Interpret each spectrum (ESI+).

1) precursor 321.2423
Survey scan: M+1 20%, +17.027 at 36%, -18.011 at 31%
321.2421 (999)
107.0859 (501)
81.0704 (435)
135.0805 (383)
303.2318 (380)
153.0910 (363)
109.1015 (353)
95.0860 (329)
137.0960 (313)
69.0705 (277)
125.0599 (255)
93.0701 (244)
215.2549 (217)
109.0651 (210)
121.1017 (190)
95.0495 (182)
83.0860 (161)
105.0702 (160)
Ion formula C20H33O3+; adduct and structure open. It comes off at 6.5 min. Energy setting: 40.
Peaks:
69.0705 C5H9+
81.0704 C6H9+
83.0860 C6H11+
93.0701 C7H9+
95.0495 C6H7O+
95.0860 C7H11+
105.0702 C8H9+
107.0859 C8H11+
109.0651 C7H9O+
109.1015 C8H13+
121.1017 C9H13+
125.0599 C7H9O2+
135.0805 C9H11O+
137.0960 C9H13O+
153.0910 C9H13O2+
303.2318 C20H31O2+
321.2421 C20H33O3+ (precursor)

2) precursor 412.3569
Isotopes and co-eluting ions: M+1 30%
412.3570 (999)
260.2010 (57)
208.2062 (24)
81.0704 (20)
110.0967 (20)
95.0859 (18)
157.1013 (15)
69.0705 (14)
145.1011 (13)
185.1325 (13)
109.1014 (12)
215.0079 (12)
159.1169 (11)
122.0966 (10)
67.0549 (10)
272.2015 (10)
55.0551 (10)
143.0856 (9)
Ion formula probably C28H46NO+. It comes off at 6.5 min. Energy setting: 40.
Peaks:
55.0551 C4H7+
67.0549 C5H7+
69.0705 C5H9+
81.0704 C6H9+
95.0859 C7H11+
109.1014 C8H13+
110.0967 C7H12N+
122.0966 C8H12N+
143.0856 C11H11+
145.1011 C11H13+
157.1013 C12H13+
159.1169 C12H15+
185.1325 C14H17+
208.2062 C14H26N+
260.2010 C17H26NO+
272.2015 C18H26NO+
412.3570 C28H46NO+ (precursor)

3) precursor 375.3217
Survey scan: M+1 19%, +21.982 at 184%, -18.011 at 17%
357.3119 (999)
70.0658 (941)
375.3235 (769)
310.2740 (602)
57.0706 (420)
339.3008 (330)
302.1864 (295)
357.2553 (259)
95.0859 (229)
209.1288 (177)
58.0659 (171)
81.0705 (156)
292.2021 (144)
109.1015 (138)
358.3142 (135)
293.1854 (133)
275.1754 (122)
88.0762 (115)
Ion formula probably C20H43N2O4+. It comes off at 6.5 min. Energy setting: 40.
Peaks:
57.0706 C4H9+
58.0659 C3H8N+
70.0658 C4H8N+
81.0705 C6H9+
88.0762 C4H10NO+
95.0859 C7H11+
109.1015 C8H13+
310.2740 C19H36NO2+
339.3008 C20H39N2O2+
357.3119 C20H41N2O3+
375.3235 C20H43N2O4+ (precursor)

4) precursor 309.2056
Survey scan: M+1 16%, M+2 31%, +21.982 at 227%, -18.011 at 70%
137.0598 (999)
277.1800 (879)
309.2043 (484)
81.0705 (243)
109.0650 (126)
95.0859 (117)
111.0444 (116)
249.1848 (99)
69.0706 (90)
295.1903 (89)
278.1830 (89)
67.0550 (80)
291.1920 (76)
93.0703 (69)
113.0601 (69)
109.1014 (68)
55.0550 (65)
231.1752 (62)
Ion formula C18H29O4+; adduct and structure open. It comes off at 6.5 min. Energy setting: 40.
Peaks:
55.0550 C4H7+
67.0550 C5H7+
69.0706 C5H9+
81.0705 C6H9+
93.0703 C7H9+
95.0859 C7H11+
109.0650 C7H9O+
109.1014 C8H13+
111.0444 C6H7O2+
113.0601 C6H9O2+
137.0598 C8H9O2+
231.1752 C16H23O+
249.1848 C16H25O2+
277.1800 C17H25O3+
295.1903 C17H27O4+
309.2043 C18H29O4+ (precursor)

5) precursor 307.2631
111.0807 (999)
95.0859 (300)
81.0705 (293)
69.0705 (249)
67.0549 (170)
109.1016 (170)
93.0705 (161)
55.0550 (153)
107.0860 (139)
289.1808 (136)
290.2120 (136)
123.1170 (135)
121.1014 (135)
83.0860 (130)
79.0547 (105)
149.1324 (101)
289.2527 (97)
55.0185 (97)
Ion formula C20H35O2+; adduct and structure open. It comes off at 6.6 min. Energy setting: 40.
Peaks:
55.0185 C3H3O+
55.0550 C4H7+
67.0549 C5H7+
69.0705 C5H9+
79.0547 C6H7+
81.0705 C6H9+
83.0860 C6H11+
93.0705 C7H9+
95.0859 C7H11+
107.0860 C8H11+
109.1016 C8H13+
111.0807 C7H11O+
121.1014 C9H13+
123.1170 C9H15+
149.1324 C11H17+
289.2527 C20H33O+

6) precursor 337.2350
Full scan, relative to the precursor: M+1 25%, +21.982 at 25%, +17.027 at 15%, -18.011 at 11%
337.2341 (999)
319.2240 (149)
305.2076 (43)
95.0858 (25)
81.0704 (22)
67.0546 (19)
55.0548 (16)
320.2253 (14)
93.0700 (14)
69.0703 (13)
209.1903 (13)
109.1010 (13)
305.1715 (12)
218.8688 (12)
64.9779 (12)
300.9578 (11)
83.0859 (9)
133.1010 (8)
C18H34NaO4+; most likely C18H34O4 as [M+Na]+. No structure assigned. It comes off at 6.6 min. Energy setting: 40.
Peaks:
55.0548 C4H7+
67.0546 C5H7+
69.0703 C5H9+
81.0704 C6H9+
83.0859 C6H11+
93.0700 C7H9+
95.0858 C7H11+
109.1010 C8H13+
133.1010 C10H13+
209.1903 C14H25O+
319.2240 C18H32NaO3+
337.2341 C18H34NaO4+ (precursor)

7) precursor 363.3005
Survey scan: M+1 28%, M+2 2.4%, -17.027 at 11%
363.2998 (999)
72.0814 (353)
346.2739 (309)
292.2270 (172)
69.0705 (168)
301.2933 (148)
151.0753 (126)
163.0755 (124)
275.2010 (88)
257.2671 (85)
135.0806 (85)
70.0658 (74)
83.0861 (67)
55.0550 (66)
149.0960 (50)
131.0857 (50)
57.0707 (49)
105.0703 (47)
Ion formula C22H39N2O2+; adduct and structure open. It comes off at 6.6 min. Energy setting: 40.
Peaks:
55.0550 C4H7+
57.0707 C4H9+
69.0705 C5H9+
70.0658 C4H8N+
72.0814 C4H10N+
83.0861 C6H11+
105.0703 C8H9+
131.0857 C10H11+
135.0806 C9H11O+
149.0960 C10H13O+
151.0753 C9H11O2+
163.0755 C10H11O2+
275.2010 C18H27O2+
292.2270 C18H30NO2+
346.2739 C22H36NO2+
363.2998 C22H39N2O2+ (precursor)

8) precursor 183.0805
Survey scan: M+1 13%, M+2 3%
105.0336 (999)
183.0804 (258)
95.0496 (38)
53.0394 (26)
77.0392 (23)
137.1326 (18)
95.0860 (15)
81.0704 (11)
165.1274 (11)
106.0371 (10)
Ion formula C13H11O+; adduct and structure open. Likely class: Benzene and substituted derivatives. It comes off at 6.6 min. Energy setting: 40.
Peaks:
105.0336 C7H5O+
183.0804 C13H11O+ (precursor)

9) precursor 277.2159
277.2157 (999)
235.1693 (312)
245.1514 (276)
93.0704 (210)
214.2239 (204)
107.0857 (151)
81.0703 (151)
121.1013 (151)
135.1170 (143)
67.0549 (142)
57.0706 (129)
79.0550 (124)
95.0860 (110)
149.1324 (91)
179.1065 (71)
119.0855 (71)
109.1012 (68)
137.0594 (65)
Ion formula C18H29O2+; adduct and structure open. It comes off at 6.6 min. Energy setting: 40.
Peaks:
57.0706 C4H9+
67.0549 C5H7+
79.0550 C6H7+
81.0703 C6H9+
93.0704 C7H9+
95.0860 C7H11+
107.0857 C8H11+
109.1012 C8H13+
119.0855 C9H11+
121.1013 C9H13+
135.1170 C10H15+
137.0594 C8H9O2+
149.1324 C11H17+
179.1065 C11H15O2+
235.1693 C15H23O2+
277.2157 C18H29O2+ (precursor)

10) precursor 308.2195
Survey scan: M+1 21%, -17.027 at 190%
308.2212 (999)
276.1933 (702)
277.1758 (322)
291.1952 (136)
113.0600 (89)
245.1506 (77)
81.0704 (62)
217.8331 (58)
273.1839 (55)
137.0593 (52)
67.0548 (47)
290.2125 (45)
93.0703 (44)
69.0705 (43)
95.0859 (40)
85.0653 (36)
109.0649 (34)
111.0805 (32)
Ion formula C16H31NNaO3+; adduct and structure open. Another ion of the same compound would help confirm this. It comes off at 6.6 min. Energy setting: 40.
Peaks:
67.0548 C5H7+
69.0705 C5H9+
81.0704 C6H9+
85.0653 C5H9O+
93.0703 C7H9+
95.0859 C7H11+
109.0649 C7H9O+
111.0805 C7H11O+
113.0600 C6H9O2+
137.0593 C8H9O2+
276.1933 C15H27NNaO2+
308.2212 C16H31NNaO3+ (precursor)

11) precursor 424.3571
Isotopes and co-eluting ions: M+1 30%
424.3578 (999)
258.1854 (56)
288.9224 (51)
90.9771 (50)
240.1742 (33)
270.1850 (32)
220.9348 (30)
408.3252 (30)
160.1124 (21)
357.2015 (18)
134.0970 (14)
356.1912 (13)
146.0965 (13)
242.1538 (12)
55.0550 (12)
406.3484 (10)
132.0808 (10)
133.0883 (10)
Ion formula C29H46NO+; adduct and structure open. Another ion of the same compound would help confirm this. It comes off at 6.6 min. Energy setting: 40.
Peaks:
55.0550 C4H7+
132.0808 C9H10N+
134.0970 C9H12N+
146.0965 C10H12N+
160.1124 C11H14N+
242.1538 C16H20NO+
258.1854 C17H24NO+
270.1850 C18H24NO+
406.3484 C29H44N+
424.3578 C29H46NO+ (precursor)

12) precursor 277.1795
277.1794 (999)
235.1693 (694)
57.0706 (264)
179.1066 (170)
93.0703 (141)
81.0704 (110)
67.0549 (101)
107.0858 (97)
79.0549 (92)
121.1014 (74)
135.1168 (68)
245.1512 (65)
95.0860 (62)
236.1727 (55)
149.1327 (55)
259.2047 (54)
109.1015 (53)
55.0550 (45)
Ion formula C17H25O3+; adduct and structure open. It comes off at 6.6 min. Energy setting: 40.
Peaks:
55.0550 C4H7+
57.0706 C4H9+
67.0549 C5H7+
79.0549 C6H7+
81.0704 C6H9+
93.0703 C7H9+
95.0860 C7H11+
107.0858 C8H11+
109.1015 C8H13+
121.1014 C9H13+
135.1168 C10H15+
149.1327 C11H17+
179.1066 C11H15O2+
235.1693 C15H23O2+
277.1794 C17H25O3+ (precursor)

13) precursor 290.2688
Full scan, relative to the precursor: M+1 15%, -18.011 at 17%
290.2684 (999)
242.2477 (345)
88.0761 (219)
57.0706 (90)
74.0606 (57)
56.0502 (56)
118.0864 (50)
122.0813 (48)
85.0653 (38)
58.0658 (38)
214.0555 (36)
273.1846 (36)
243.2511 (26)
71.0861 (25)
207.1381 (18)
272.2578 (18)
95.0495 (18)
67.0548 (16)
Ion formula C16H36NO3+; adduct and structure open. Likely class: Organonitrogen compounds. It comes off at 6.7 min. Energy setting: 40.
Peaks:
56.0502 C3H6N+
57.0706 C4H9+
58.0658 C3H8N+
67.0548 C5H7+
71.0861 C5H11+
74.0606 C3H8NO+
85.0653 C5H9O+
88.0761 C4H10NO+
95.0495 C6H7O+
118.0864 C5H12NO2+
122.0813 C4H12NO3+
242.2477 C15H32NO+
290.2684 C16H36NO3+ (precursor)

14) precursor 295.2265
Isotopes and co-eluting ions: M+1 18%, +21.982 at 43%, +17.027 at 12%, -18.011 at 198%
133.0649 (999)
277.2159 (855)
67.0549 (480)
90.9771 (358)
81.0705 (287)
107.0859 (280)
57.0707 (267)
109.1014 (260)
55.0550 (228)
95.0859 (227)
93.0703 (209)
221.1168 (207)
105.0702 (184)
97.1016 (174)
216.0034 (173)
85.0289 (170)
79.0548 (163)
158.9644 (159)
Ion formula C18H31O3+; adduct and structure open. It comes off at 6.7 min. Energy setting: 40.
Peaks:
55.0550 C4H7+
57.0707 C4H9+
67.0549 C5H7+
79.0548 C6H7+
81.0705 C6H9+
85.0289 C4H5O2+
93.0703 C7H9+
95.0859 C7H11+
97.1016 C7H13+
105.0702 C8H9+
107.0859 C8H11+
109.1014 C8H13+
133.0649 C9H9O+
277.2159 C18H29O2+

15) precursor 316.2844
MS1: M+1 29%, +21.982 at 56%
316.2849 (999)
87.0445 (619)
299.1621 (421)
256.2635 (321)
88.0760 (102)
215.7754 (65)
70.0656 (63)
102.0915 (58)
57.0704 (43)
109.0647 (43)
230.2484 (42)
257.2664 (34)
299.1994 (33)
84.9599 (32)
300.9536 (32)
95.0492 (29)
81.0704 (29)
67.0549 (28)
Ion formula C18H38NO3+; adduct and structure open. It comes off at 6.7 min. Energy setting: 40.
Peaks:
57.0704 C4H9+
67.0549 C5H7+
70.0656 C4H8N+
81.0704 C6H9+
87.0445 C4H7O2+
88.0760 C4H10NO+
95.0492 C6H7O+
102.0915 C5H12NO+
109.0647 C7H9O+
230.2484 C14H32NO+
256.2635 C16H34NO+
316.2849 C18H38NO3+ (precursor)
Possible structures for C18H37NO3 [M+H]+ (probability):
2-[dodecyl(2-hydroxyethyl)amino]ethyl acetate, CCCCCCCCCCCCN(CCO)CCOC(C)=O 28%
not listed 72%

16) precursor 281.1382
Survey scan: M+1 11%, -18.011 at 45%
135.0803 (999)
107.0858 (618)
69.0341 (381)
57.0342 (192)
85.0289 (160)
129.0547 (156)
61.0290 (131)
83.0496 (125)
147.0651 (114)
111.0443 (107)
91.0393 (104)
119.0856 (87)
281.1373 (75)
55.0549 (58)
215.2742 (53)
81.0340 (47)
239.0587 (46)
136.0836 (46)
Ion formula C15H21O5+; adduct and structure open. It comes off at 6.7 min. Energy setting: 40.
Peaks:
55.0549 C4H7+
57.0342 C3H5O+
61.0290 C2H5O2+
69.0341 C4H5O+
81.0340 C5H5O+
83.0496 C5H7O+
85.0289 C4H5O2+
91.0393 C3H7O3+
107.0858 C8H11+
111.0443 C6H7O2+
119.0856 C9H11+
129.0547 C6H9O3+
135.0803 C9H11O+
147.0651 C6H11O4+
281.1373 C15H21O5+ (precursor)
Possible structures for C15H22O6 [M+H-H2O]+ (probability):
Cc1ccc(C2OC(CO)C(O)C(C(O)CO)O2)cc1C 27%
Cc1ccc(C2OCC(O)C(C(O)C(O)CO)O2)cc1C 9%
Cc1ccc(C2OCC(O)C(C(O)C(O)CO)O2)c(C)c1 7%
not listed 57%

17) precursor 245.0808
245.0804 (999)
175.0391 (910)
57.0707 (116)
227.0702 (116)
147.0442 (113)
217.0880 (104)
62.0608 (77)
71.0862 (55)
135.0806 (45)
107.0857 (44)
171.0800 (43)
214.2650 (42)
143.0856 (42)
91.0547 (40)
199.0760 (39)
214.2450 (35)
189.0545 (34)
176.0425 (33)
Ion formula C14H13O4+; adduct and structure open. Likely class: Coumarins and derivatives. It comes off at 6.7 min. Energy setting: 40.
Peaks:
91.0547 C7H7+
143.0856 C11H11+
147.0442 C9H7O2+
171.0800 C12H11O+
175.0391 C10H7O3+
199.0760 C13H11O2+
227.0702 C14H11O3+
245.0804 C14H13O4+ (precursor)

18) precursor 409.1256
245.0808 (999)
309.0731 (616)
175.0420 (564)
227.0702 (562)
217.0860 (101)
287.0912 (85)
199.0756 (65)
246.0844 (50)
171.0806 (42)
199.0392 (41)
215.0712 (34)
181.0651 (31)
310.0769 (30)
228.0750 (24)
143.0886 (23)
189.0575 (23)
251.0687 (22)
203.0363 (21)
Putatively (9-acetyloxy-8,8-dimethyl-2-oxo-9,10-dihydropyrano[2,3-f]chromen-10-yl) (Z)-2-methylbut-2-enoate (C21H22O7, [M+Na]+): c1cc2ccc3c(c2oc1=O)C(OC(=O)C(C)=CC)C(OC(C)=O)C(C)(C)O3. Class: Phenylpropanoids and polyketides > Coumarins and derivatives. It comes off at 6.7 min. Energy setting: 40.
Peaks:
171.0806 C12H11O+
181.0651 C13H9O+
199.0392 C12H7O3+
199.0756 C13H11O2+
215.0712 C13H11O3+
217.0860 C13H13O3+
227.0702 C14H11O3+
245.0808 C14H13O4+
251.0687 C14H12NaO3+
287.0912 C16H15O5+ (*C1c2c(ccc3ccc(=O)oc23)OC(C)(C)C1OC(C)=O)
309.0731 C16H14NaO5+

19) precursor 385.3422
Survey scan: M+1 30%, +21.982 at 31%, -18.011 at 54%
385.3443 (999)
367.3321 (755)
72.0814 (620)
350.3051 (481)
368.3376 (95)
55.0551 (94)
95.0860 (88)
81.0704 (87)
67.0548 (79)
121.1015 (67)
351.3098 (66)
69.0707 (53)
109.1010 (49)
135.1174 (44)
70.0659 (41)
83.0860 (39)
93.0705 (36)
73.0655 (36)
C22H45N2O3+; most likely C22H44N2O3 as [M+H]+. No structure assigned. It comes off at 6.7 min. Energy setting: 40.
Peaks:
55.0551 C4H7+
67.0548 C5H7+
69.0707 C5H9+
70.0659 C4H8N+
72.0814 C4H10N+
73.0655 C4H9O+
81.0704 C6H9+
83.0860 C6H11+
93.0705 C7H9+
95.0860 C7H11+
109.1010 C8H13+
121.1015 C9H13+
135.1174 C10H15+
350.3051 C22H40NO2+
367.3321 C22H43N2O2+
385.3443 C22H45N2O3+ (precursor)

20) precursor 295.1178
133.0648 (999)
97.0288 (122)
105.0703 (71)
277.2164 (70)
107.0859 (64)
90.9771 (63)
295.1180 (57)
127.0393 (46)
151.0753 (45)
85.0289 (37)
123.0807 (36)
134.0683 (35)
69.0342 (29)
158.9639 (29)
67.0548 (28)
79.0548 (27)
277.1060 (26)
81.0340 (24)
Ion formula C15H19O6+; adduct and structure open. It comes off at 6.7 min. Energy setting: 40.
Peaks:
97.0288 C5H5O2+
105.0703 C8H9+
107.0859 C8H11+
127.0393 C6H7O3+
133.0648 C9H9O+
151.0753 C9H11O2+
295.1180 C15H19O6+ (precursor)

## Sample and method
Sample origin: Triticum aestivum
MS platform: Thermo Q Exactive HF-X Orbitrap
Sample metadata: material: grain; method: positive polarity, C18; strain: Zhoumai 22; extract: 80% methanol; cultivar: ZM22; chromatography: Reversed phase; Thermo Hypersil GOLD C18 (100 x 2.1mm, 1.9um)
Title: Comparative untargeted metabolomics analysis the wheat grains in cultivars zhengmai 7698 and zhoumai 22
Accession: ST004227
